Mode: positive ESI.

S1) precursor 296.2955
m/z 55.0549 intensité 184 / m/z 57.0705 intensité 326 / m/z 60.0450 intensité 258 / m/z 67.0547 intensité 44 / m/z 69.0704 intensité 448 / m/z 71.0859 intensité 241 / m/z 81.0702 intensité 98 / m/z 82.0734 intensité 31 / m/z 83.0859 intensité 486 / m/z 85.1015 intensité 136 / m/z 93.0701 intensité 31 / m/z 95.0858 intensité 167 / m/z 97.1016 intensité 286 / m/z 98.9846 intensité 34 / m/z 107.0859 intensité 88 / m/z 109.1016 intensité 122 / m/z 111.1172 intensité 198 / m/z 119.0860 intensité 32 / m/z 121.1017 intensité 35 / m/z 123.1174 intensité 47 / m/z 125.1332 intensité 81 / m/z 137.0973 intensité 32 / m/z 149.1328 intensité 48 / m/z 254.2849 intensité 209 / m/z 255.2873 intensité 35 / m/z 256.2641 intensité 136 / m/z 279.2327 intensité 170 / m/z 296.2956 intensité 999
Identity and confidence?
Ion formula C19H38NO+; adduct and structure open. Elutes at 311 s.
Annotated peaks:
55.0549 C4H7+
57.0705 C4H9+
60.0450 C2H6NO+
67.0547 C5H7+
69.0704 C5H9+
71.0859 C5H11+
81.0702 C6H9+
83.0859 C6H11+
85.1015 C6H13+
93.0701 C7H9+
95.0858 C7H11+
97.1016 C7H13+
107.0859 C8H11+
109.1016 C8H13+
111.1172 C8H15+
119.0860 C9H11+
121.1017 C9H13+
123.1174 C9H15+
125.1332 C9H17+
137.0973 C9H13O+
149.1328 C11H17+
254.2849 C17H36N+ (loss of C2H2O)
256.2641 C16H34NO+ (loss of C3H4)
296.2956 precursor

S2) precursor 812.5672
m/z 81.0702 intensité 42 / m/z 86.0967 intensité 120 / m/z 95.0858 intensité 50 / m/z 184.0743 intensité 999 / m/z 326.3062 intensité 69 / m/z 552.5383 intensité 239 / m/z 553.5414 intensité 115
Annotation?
C41H83NO12P+; most likely C41H82NO12P as [M+H]+. No structure assigned. Elutes at 311 s.
Annotated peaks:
81.0702 C6H9+
86.0967 C5H12N+
95.0858 C7H11+
184.0743 C5H15NO4P+
326.3062 C20H40NO2+
552.5383 C35H70NO3+

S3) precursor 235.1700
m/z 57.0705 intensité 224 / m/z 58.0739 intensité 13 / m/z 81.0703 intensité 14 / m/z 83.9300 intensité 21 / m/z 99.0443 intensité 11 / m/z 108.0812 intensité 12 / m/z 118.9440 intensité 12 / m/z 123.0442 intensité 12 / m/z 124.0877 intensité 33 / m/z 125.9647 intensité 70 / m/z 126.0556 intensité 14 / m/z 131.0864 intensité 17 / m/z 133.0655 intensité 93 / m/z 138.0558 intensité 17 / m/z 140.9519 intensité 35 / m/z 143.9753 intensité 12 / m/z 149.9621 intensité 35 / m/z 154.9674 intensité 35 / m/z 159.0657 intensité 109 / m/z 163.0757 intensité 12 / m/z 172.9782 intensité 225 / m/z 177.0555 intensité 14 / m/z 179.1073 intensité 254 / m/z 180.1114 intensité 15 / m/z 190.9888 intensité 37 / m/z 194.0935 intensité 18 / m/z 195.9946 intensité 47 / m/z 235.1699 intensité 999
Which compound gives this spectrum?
C15H23O2+; most likely C15H22O2 as [M+H]+. No structure assigned. Elutes at 312 s.
Annotated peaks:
57.0705 C4H9+
81.0703 C6H9+
99.0443 C5H7O2+
123.0442 C7H7O2+
131.0864 C10H11+
133.0655 C9H9O+
163.0757 C10H11O2+ (loss of C5H12)
179.1073 C11H15O2+ (loss of C4H8)
235.1699 precursor
Chance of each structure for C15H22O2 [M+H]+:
3,5-Ditert-butyl-4-hydroxybenzaldehyde, CC(C)(C)c1cc(C=O)cc(C(C)(C)C)c1O 22%
3,5-Di-tert-butylsalicylaldehyde, CC(C)(C)c1cc(C=O)c(O)c(C(C)(C)C)c1 8%
something else 70%

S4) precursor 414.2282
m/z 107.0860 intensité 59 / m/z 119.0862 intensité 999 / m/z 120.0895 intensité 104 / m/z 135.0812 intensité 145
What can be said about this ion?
C24H32NO5+; most likely C24H28O5 as [M+NH4]+. No structure assigned. Elutes at 316 s.
Annotated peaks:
107.0860 C8H11+
119.0862 C9H11+
135.0812 C9H11O+

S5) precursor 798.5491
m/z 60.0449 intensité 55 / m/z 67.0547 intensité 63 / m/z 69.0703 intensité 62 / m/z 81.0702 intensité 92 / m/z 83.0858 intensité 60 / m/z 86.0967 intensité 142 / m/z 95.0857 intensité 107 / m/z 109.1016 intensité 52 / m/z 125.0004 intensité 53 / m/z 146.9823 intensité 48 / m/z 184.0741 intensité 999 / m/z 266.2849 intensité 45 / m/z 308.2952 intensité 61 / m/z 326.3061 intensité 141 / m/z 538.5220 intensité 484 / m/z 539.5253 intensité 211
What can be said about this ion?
C40H81NO12P+; most likely C40H80NO12P as [M+H]+. No structure assigned. Class: Sphingolipids. Elutes at 321 s.
Annotated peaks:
60.0449 C2H6NO+
67.0547 C5H7+
69.0703 C5H9+
81.0702 C6H9+
83.0858 C6H11+
86.0967 C5H12N+
95.0857 C7H11+
109.1016 C8H13+
125.0004 C2H6O4P+
184.0741 C5H15NO4P+
266.2849 C18H36N+
308.2952 C20H38NO+
326.3061 C20H40NO2+
538.5220 C34H68NO3+

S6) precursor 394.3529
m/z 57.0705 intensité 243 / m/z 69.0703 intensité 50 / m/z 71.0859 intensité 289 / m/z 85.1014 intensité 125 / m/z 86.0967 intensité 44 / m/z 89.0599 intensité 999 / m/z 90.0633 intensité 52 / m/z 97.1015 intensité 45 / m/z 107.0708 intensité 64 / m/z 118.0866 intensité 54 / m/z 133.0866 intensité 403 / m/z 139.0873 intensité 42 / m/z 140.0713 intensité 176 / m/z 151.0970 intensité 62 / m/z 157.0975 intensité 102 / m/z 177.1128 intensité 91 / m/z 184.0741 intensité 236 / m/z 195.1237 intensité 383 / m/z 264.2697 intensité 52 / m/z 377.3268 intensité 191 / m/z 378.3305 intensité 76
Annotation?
C21H48NO5+; most likely C21H44O5 as [M+NH4]+. No structure assigned. Elutes at 337 s.
Annotated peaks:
57.0705 C4H9+
69.0703 C5H9+
71.0859 C5H11+
85.1014 C6H13+
97.1015 C7H13+
107.0708 C4H11O3+
151.0970 C6H15O4+
195.1237 C8H19O5+
264.2697 C18H34N+
377.3268 C21H45O5+ (loss of NH3)
Chance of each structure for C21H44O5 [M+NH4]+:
2-[2-[2-(2-tridecoxyethoxy)ethoxy]ethoxy]ethanol, CCCCCCCCCCCCCOCCOCCOCCOCCO 30%
2-[2-[2-[2-(11-methyldodecoxy)ethoxy]ethoxy]ethoxy]ethanol, CC(C)CCCCCCCCCCOCCOCCOCCOCCO 5%
something else 65%

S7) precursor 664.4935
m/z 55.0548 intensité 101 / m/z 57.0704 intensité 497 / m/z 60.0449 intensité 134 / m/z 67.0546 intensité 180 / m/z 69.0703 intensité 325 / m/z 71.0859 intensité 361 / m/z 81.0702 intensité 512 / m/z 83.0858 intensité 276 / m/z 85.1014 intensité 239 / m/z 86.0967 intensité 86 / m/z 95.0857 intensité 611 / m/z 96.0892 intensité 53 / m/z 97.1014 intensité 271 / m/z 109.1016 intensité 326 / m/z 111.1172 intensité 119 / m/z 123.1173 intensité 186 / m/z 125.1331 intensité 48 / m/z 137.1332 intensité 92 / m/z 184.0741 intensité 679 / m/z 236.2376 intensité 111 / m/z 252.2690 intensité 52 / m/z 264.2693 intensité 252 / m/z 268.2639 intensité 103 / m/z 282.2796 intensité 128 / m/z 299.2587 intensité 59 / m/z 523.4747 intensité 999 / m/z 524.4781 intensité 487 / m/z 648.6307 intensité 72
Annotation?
Ion formula C35H71NO8P+; adduct and structure open. Elutes at 340 s.
Annotated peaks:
55.0548 C4H7+
57.0704 C4H9+
60.0449 C2H6NO+
67.0546 C5H7+
69.0703 C5H9+
71.0859 C5H11+
81.0702 C6H9+
83.0858 C6H11+
85.1014 C6H13+
86.0967 C5H12N+
95.0857 C7H11+
97.1014 C7H13+
109.1016 C8H13+
111.1172 C8H15+
123.1173 C9H15+
125.1331 C9H17+
137.1332 C10H17+
184.0741 C5H15NO4P+
236.2376 C16H30N+
252.2690 C17H34N+
264.2693 C18H34N+
268.2639 C17H34NO+
282.2796 C18H36NO+
299.2587 C18H35O3+
523.4747 C33H63O4+

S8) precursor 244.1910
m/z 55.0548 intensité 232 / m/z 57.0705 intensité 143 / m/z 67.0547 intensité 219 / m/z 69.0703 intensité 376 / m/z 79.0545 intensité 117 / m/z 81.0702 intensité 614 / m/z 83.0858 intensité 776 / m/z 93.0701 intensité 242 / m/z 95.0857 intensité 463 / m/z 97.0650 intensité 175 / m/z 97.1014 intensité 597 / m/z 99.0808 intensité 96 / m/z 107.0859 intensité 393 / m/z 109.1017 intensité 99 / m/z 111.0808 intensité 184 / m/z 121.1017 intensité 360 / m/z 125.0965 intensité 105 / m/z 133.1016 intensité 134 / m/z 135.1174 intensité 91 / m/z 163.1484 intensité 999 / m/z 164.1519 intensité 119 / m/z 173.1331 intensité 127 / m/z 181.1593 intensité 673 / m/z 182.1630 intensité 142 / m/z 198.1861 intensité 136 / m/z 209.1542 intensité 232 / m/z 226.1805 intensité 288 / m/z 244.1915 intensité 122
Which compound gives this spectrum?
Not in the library, but it fragments like Brassylic acid (O=C(O)CCCCCCCCCCCC(=O)O) offset by -0.9840 = +HN -O. Ion C13H26NO3+, neutral C13H25NO3. Likely change: O replaced by NH (such as acid to amide). The formula is firmer than the structure. Elutes at 344 s.
Annotated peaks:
55.0548 C4H7+
57.0705 C4H9+
67.0547 C5H7+
69.0703 C5H9+
79.0545 C6H7+
81.0702 C6H9+
83.0858 C6H11+
93.0701 C7H9+
95.0857 C7H11+
97.0650 C6H9O+
97.1014 C7H13+
107.0859 C8H11+
109.1017 C8H13+
111.0808 C7H11O+
121.1017 C9H13+
125.0965 C8H13O+
135.1174 C10H15+
163.1484 C12H19+ (loss of CH7NO3)
173.1331 C13H17+ (loss of H9NO3)
181.1593 C12H21O+ (loss of CH5NO2)
198.1861 C12H24NO+ (loss of CH2O2)
209.1542 C13H21O2+ (loss of H2O + NH3)
226.1805 C13H24NO2+ (loss of H2O)
244.1915 precursor

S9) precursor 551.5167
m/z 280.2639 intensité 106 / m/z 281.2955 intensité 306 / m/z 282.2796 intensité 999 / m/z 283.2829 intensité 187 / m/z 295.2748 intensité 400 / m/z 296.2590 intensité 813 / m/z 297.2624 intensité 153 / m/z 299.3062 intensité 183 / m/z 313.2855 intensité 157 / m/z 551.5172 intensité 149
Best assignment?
Ion formula probably C34H67N2O3+. Elutes at 379 s.
Annotated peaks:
280.2639 C18H34NO+
281.2955 C18H37N2+
282.2796 C18H36NO+
295.2748 C18H35N2O+
296.2590 C18H34NO2+
299.3062 C18H39N2O+
313.2855 C18H37N2O2+
551.5172 precursor

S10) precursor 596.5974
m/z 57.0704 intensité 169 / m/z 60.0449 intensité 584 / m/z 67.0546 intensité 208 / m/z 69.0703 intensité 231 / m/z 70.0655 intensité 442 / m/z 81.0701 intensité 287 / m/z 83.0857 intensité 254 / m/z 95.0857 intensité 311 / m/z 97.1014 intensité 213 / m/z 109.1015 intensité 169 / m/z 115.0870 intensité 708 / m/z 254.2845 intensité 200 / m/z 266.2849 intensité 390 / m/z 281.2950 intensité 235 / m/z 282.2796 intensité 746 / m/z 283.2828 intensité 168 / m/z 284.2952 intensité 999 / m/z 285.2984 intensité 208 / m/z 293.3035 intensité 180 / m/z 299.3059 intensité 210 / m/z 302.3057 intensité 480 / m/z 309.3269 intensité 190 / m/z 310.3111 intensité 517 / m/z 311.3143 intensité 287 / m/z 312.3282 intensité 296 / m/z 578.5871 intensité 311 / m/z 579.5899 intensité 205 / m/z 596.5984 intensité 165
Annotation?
C38H78NO3+; most likely C38H77NO3 as [M+H]+. No structure assigned. Elutes at 379 s.
Annotated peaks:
57.0704 C4H9+
60.0449 C2H6NO+
67.0546 C5H7+
69.0703 C5H9+
70.0655 C4H8N+
81.0701 C6H9+
83.0857 C6H11+
95.0857 C7H11+
97.1014 C7H13+
109.1015 C8H13+
254.2845 C17H36N+
266.2849 C18H36N+
282.2796 C18H36NO+
284.2952 C18H38NO+
302.3057 C18H40NO2+
310.3111 C20H40NO+
312.3282 C20H42NO+
578.5871 C38H76NO2+ (loss of H2O)
596.5984 precursor

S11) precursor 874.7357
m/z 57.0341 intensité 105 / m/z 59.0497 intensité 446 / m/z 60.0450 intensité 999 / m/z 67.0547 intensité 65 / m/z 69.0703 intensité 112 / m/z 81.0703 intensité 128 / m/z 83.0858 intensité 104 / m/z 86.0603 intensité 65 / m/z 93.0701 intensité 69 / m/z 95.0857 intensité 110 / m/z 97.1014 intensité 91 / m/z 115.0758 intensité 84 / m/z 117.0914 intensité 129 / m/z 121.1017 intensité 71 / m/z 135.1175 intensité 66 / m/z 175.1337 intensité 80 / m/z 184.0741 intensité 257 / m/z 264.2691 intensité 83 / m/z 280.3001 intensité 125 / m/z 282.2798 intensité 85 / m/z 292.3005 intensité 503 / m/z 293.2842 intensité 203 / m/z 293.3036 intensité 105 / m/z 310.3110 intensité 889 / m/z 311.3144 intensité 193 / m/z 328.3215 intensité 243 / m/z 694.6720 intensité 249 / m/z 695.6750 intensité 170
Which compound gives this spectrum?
Lipid HexCer 44:0;O4 (C50H99NO10, [M+H]+); chains and positions are not fixed. Elutes at 398 s.
Annotated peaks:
57.0341 C3H5O+
59.0497 C3H7O+
60.0450 C2H6NO+
67.0547 C5H7+
69.0703 C5H9+
81.0703 C6H9+
83.0858 C6H11+
86.0603 C4H8NO+
93.0701 C7H9+
95.0857 C7H11+
97.1014 C7H13+
115.0758 C6H11O2+
117.0914 C6H13O2+
121.1017 C9H13+
135.1175 C10H15+
175.1337 C9H19O3+
184.0741 C9H12O4+•
264.2691 C18H34N+
280.3001 C19H38N+
282.2798 C18H36NO+
292.3005 C20H38N+
293.2842 C20H37O+
310.3110 C20H40NO+
328.3215 C20H42NO2+
694.6720 C44H88NO4+
695.6750 C48H87O2+

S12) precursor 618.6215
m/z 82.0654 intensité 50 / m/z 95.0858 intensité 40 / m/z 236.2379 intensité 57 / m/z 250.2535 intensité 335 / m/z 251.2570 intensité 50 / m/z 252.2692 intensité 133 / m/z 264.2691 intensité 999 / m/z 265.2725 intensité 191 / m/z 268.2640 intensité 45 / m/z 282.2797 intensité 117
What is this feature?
Cer 41:1;O2, C41H81NO3, [M+H-H2O]+; ceramide by its class-specific fragments. Elutes at 439 s.
Annotated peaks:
82.0654 C5H8N+
95.0858 C7H11+
236.2379 C16H30N+
250.2535 C17H32N+
252.2692 C17H34N+
264.2691 C18H34N+
268.2640 C17H34NO+
282.2797 C18H36NO+

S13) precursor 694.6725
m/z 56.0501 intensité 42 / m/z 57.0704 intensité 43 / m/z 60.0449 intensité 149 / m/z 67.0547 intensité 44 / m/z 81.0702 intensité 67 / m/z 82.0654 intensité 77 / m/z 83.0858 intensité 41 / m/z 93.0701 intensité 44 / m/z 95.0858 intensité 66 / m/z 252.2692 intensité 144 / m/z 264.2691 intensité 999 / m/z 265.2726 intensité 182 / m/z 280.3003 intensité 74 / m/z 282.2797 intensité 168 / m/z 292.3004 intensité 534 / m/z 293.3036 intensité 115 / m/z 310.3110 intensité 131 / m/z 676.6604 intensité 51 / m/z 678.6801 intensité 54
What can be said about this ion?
C44H88NO4+; most likely C44H87NO4 as [M+H]+. No structure assigned. Elutes at 452 s.
Annotated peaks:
56.0501 C3H6N+
57.0704 C4H9+
60.0449 C2H6NO+
67.0547 C5H7+
81.0702 C6H9+
82.0654 C5H8N+
83.0858 C6H11+
93.0701 C7H9+
95.0858 C7H11+
252.2692 C17H34N+
264.2691 C18H34N+
280.3003 C19H38N+
282.2797 C18H36NO+
292.3004 C20H38N+
310.3110 C20H40NO+
676.6604 C44H86NO3+ (loss of H2O)

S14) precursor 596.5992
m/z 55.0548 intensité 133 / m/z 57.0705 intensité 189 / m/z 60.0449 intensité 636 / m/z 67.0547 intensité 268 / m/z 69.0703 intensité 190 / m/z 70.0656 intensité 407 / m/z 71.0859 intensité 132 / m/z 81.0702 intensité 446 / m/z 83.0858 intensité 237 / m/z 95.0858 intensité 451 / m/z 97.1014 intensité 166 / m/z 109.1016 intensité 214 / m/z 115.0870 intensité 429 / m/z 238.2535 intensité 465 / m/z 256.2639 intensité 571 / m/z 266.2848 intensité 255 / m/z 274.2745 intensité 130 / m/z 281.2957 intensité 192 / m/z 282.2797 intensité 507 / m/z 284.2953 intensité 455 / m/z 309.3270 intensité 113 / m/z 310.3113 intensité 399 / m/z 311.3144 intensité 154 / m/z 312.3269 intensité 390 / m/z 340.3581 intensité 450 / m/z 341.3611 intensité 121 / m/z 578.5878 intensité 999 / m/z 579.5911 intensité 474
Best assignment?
C38H78NO3+; most likely C38H77NO3 as [M+H]+. No structure assigned. Elutes at 454 s.
Annotated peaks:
55.0548 C4H7+
57.0705 C4H9+
60.0449 C2H6NO+
67.0547 C5H7+
69.0703 C5H9+
70.0656 C4H8N+
71.0859 C5H11+
81.0702 C6H9+
83.0858 C6H11+
95.0858 C7H11+
97.1014 C7H13+
109.1016 C8H13+
238.2535 C16H32N+
256.2639 C16H34NO+
266.2848 C18H36N+
274.2745 C16H36NO2+
282.2797 C18H36NO+
284.2953 C18H38NO+
310.3113 C20H40NO+
312.3269 C20H42NO+
340.3581 C22H46NO+
578.5878 C38H76NO2+ (loss of H2O)

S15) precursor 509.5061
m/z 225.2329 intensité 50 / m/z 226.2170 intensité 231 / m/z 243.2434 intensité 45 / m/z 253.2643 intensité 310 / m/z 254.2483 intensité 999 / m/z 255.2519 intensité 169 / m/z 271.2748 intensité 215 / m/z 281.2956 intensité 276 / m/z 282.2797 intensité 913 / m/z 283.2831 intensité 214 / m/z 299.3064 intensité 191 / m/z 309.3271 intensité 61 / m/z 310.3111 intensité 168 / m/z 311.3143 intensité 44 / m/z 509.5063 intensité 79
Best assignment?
C32H65N2O2+; most likely C32H64N2O2 as [M+H]+. No structure assigned. Elutes at 455 s.
Annotated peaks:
225.2329 C14H29N2+
226.2170 C14H28NO+
243.2434 C14H31N2O+
253.2643 C16H33N2+
254.2483 C16H32NO+
271.2748 C16H35N2O+
281.2956 C18H37N2+
282.2797 C18H36NO+
299.3064 C18H39N2O+
309.3271 C20H41N2+
310.3111 C20H40NO+
509.5063 precursor
Chance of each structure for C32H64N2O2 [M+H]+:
N-[2-(tetradecanoylamino)ethyl]hexadecanamide, CCCCCCCCCCCCCCCC(=O)NCCNC(=O)CCCCCCCCCCCCC 50%
something else 50%

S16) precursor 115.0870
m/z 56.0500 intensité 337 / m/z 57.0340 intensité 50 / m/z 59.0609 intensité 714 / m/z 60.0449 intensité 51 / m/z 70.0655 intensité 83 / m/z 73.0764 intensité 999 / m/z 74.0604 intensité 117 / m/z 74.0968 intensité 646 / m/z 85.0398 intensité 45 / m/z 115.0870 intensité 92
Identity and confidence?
C5H11N2O+; most likely C5H10N2O as [M+H]+. No structure assigned. Elutes at 462 s.
Annotated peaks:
56.0500 C3H6N+ (loss of C2H5NO)
57.0340 C3H5O+ (loss of C2H6N2)
59.0609 C2H7N2+ (loss of C3H4O)
60.0449 C2H6NO+ (loss of C3H5N)
70.0655 C4H8N+ (loss of CH3NO)
73.0764 C3H9N2+ (loss of C2H2O)
74.0604 C3H8NO+ (loss of C2H3N)
85.0398 C3H5N2O+ (loss of C2H6)
115.0870 precursor

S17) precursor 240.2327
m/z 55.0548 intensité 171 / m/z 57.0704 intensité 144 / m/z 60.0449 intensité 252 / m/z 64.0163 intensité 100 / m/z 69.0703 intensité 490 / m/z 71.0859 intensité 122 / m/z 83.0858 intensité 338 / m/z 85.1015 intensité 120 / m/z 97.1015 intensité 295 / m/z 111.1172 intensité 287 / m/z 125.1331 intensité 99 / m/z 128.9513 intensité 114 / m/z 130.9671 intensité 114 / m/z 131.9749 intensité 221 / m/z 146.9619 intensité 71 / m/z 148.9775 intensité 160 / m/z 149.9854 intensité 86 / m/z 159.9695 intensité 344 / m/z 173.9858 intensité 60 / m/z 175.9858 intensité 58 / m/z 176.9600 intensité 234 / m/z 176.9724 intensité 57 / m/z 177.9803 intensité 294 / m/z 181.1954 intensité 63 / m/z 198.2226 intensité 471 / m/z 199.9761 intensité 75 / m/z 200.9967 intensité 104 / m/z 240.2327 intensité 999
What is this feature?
Ion formula C15H30NO+; adduct and structure open. Elutes at 465 s.
Annotated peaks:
55.0548 C4H7+
57.0704 C4H9+
60.0449 C2H6NO+
69.0703 C5H9+
71.0859 C5H11+
83.0858 C6H11+
85.1015 C6H13+
97.1015 C7H13+
111.1172 C8H15+
125.1331 C9H17+
181.1954 C13H25+ (loss of C2H5NO)
198.2226 C13H28N+ (loss of C2H2O)
240.2327 precursor

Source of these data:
Sample origin: Mus musculus
Mass spectrometer: Q-Exactive
This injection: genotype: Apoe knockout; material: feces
Study: ApoEKO IHC mousegut
